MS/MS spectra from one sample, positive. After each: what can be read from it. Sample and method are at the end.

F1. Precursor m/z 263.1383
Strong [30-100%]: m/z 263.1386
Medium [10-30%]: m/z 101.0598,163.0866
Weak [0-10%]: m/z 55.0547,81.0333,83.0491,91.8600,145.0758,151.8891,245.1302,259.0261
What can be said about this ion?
Ion formula probably C14H19N2O3+. It comes off at 0.6 min.
Peak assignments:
  263.1386 precursor
  163.0866 C9H11N2O+
  145.0758 C9H9N2+
  101.0598 C5H9O2+
  83.0491 C5H7O+
  81.0333 C5H5O+
  55.0547 C4H7+

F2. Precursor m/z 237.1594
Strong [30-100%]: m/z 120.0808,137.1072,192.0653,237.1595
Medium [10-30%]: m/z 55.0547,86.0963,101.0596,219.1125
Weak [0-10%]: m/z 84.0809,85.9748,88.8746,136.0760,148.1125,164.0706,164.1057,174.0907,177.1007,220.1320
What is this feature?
Ion formula C13H21N2O2+; adduct and structure open. It comes off at 0.6 min.
Peak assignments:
  237.1595 precursor
  174.0907 C11H12NO+
  164.0706 C9H10NO2+
  148.1125 C10H14N+
  137.1072 C8H13N2+
  136.0760 C8H10NO+
  120.0808 C8H10N+
  101.0596 C5H9O2+
  86.0963 C5H12N+
  84.0809 C5H10N+
  55.0547 C4H7+

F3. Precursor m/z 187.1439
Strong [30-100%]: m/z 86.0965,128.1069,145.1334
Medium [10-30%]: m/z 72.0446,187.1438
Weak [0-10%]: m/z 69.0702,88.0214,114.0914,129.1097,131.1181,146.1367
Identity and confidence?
Neutral formula C9H18N2O2 ([M+H]+); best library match N-(5-acetamidopentyl)acetamide, SMILES CC(=O)NCCCCCNC(C)=O. It comes off at 0.6 min.
Peak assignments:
  187.1438 precursor
  145.1334 C7H17N2O+
  131.1181 C6H15N2O+
  128.1069 C7H14NO+
  114.0914 C6H12NO+
  86.0965 C5H12N+
  72.0446 C3H6NO+
  69.0702 C5H9+

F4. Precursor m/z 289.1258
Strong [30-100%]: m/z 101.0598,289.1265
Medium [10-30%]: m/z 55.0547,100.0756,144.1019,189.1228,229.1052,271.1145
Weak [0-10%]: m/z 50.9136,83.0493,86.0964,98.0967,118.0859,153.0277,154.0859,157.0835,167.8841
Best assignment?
Ion formula C11H22NaO7+; adduct and structure open. It comes off at 0.6 min.
Peak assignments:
  289.1265 precursor
  271.1145 C11H20NaO6+
  229.1052 C9H18NaO5+
  157.0835 C6H14NaO3+
  101.0598 C5H9O2+
  83.0493 C5H7O+
  55.0547 C4H7+

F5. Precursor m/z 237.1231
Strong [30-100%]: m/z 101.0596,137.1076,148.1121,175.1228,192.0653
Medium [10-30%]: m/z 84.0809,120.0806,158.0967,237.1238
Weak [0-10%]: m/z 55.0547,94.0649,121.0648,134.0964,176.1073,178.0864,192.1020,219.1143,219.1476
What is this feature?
Ion formula C12H17N2O3+; adduct and structure open. It comes off at 0.6 min.
Candidates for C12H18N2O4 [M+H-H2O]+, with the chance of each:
  pyrraline, NC(CCCCn1c(C=O)ccc1CO)C(=O)O: 15%
  none of these: 85%
Peak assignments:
  237.1238 precursor
  192.1020 C11H14NO2+
  192.0653 C10H10NO3+
  178.0864 C10H12NO2+
  176.1073 C11H14NO+
  175.1228 C11H15N2+
  158.0967 C11H12N+
  148.1121 C10H14N+
  137.1076 C8H13N2+
  134.0964 C9H12N+
  121.0648 C8H9O+
  120.0806 C8H10N+
  101.0596 C5H9O2+
  94.0649 C6H8N+
  84.0809 C5H10N+
  55.0547 C4H7+

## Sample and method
Species: Homo sapiens
Acquired on: Q Exactive
Preparation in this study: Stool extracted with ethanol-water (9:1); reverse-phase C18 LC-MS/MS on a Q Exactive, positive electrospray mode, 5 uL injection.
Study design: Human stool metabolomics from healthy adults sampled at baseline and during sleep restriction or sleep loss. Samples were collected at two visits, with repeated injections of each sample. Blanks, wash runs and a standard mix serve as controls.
Treatment: sleep restriction/sleep loss
Time: visit 1
Extract: ethanol-water (9:1)
Material: stool
Method: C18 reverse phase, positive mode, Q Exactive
Title: ONR Primary - Stool
Keywords: metabolomics, GNPS, Humans, Sleep
Accession: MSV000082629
